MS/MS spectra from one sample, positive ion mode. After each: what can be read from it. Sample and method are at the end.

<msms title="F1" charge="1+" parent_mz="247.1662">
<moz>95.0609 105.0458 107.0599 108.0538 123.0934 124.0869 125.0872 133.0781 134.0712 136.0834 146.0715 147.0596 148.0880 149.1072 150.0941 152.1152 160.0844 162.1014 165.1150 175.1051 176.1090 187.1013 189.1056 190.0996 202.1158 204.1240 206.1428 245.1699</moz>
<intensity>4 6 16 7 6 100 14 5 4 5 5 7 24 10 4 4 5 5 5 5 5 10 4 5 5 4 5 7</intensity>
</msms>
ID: Composition C12H19N6+; not identified further. Confidence 0.95. It comes off at 12.1 min.
Peak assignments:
204.1240 = C10H14N5+ (loss of C2H5N)
149.1072 = C9H13N2+ (loss of C3H6N4)
148.0880 = C8H10N3+ (loss of C4H9N3)
146.0715 = C8H8N3+
134.0712 = C7H8N3+
124.0869 = C6H10N3+
107.0599 = C6H7N2+
95.0609 = C5H7N2+

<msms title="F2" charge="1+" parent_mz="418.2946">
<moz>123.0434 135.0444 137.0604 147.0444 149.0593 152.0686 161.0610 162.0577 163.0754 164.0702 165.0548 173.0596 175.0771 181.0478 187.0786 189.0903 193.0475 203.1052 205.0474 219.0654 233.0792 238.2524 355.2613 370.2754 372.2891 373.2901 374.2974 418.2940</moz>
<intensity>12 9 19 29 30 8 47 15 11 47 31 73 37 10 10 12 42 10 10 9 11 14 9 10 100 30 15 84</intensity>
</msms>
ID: Composition C25H40NO4+; not identified further. Confidence 0.93. It comes off at 6.0 min.
Peak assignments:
372.2891 = C24H38NO2+ (loss of CH2O2)
370.2754 = C24H36NO2+ (loss of CH4O2)
238.2524 = C16H32N+
219.0654 = C12H11O4+
189.0903 = C12H13O2+
173.0596 = C11H9O2+
165.0548 = C9H9O3+
164.0702 = C9H10NO2+
163.0754 = C10H11O2+
149.0593 = C9H9O2+
147.0444 = C9H7O2+
137.0604 = C8H9O2+
135.0444 = C8H7O2+
123.0434 = C7H7O2+

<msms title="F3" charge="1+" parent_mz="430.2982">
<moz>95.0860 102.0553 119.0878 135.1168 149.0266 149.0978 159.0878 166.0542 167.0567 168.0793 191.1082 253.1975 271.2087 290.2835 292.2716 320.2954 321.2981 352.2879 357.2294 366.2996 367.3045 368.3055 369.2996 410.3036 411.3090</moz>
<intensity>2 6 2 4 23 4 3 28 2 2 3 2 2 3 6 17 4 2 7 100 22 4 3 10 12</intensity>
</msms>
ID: C23H44NO4S+; most likely C23H43NO4S as [M+H]+. No structure assigned. Likely class: Carboxylic acids and derivatives. Confidence 0.95. It comes off at 7.1 min.
Peak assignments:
366.2996 = C22H40NO3+ (loss of CH4OS)
320.2954 = C21H38NO+
166.0542 = C5H12NO3S+
149.0266 = C5H9O3S+
102.0553 = C4H8NO2+

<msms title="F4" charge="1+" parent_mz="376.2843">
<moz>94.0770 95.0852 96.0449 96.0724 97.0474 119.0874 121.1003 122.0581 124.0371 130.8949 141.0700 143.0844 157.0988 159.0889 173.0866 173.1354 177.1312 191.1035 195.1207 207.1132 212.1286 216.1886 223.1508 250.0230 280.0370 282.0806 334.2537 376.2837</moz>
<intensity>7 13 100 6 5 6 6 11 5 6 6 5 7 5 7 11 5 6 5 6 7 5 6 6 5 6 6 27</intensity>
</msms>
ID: Composition C23H38NO3+; not identified further. Confidence 0.97. It comes off at 6.1 min.
Possible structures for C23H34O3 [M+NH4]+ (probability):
Pregnenolone acetate, CC(=O)OC1CCC2(C)C(=CCC3C2CCC2(C)C(C(C)=O)CCC32)C1, p=0.28
none of these, p=0.72
Peak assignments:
376.2837 = C23H38NO3+ precursor
212.1286 = C11H18NO3+
141.0700 = C11H9+
121.1003 = C9H13+
96.0449 = C5H6NO+
95.0852 = C7H11+

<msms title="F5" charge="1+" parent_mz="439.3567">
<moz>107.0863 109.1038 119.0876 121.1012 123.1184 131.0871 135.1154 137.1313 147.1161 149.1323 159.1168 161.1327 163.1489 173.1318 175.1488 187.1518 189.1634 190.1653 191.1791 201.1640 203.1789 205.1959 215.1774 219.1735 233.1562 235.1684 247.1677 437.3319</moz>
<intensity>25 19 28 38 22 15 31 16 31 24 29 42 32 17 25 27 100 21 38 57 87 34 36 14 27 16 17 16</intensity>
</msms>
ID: Composition C30H47O2+; not identified further. Confidence 1.00. It comes off at 6.1 min.
Peak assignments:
235.1684 = C15H23O2+
219.1735 = C15H23O+
205.1959 = C15H25+
203.1789 = C15H23+
201.1640 = C15H21+
191.1791 = C14H23+
189.1634 = C14H21+
175.1488 = C13H19+
173.1318 = C13H17+
163.1489 = C12H19+
161.1327 = C12H17+
159.1168 = C12H15+
149.1323 = C11H17+
147.1161 = C11H15+
121.1012 = C9H13+
107.0863 = C8H11+

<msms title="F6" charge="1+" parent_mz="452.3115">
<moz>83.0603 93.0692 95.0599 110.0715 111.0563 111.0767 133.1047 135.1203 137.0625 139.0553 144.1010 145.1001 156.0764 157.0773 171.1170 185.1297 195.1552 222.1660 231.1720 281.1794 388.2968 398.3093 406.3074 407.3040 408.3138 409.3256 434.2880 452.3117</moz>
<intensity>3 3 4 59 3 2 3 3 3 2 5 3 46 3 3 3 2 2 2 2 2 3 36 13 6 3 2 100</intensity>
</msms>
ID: C24H42N3O5+; most likely C24H41N3O5 as [M+H]+. No structure assigned. Confidence 0.92. It comes off at 4.3 min.
Possible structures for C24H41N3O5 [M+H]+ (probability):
O=C(O)CCCCCCCCCCCCCCCCC(=O)NC(Cc1cnc[nH]1)C(=O)O (in silico), p=0.12
O=C(CCCCCCCC1OC1CCCCCCCCO)NC(Cc1cnc[nH]1)C(=O)O (in silico), p=0.04
none of these, p=0.84
Peak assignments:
452.3117 = C24H42N3O5+ precursor
406.3074 = C23H40N3O3+ (loss of CH2O2)
171.1170 = C13H15+
156.0764 = C6H10N3O2+
144.1010 = C7H14NO2+
111.0563 = C5H7N2O+
110.0715 = C5H8N3+
95.0599 = C5H7N2+
93.0692 = C7H9+
83.0603 = C4H7N2+

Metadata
Sample origin: Mus musculus
MS platform: impact
Run details: material: caecum tissue; method: C18 RP-UHPLC, Bruker Maxis Impact, positive ESI; extract: methanol-water (1:1); health: healthy
Study: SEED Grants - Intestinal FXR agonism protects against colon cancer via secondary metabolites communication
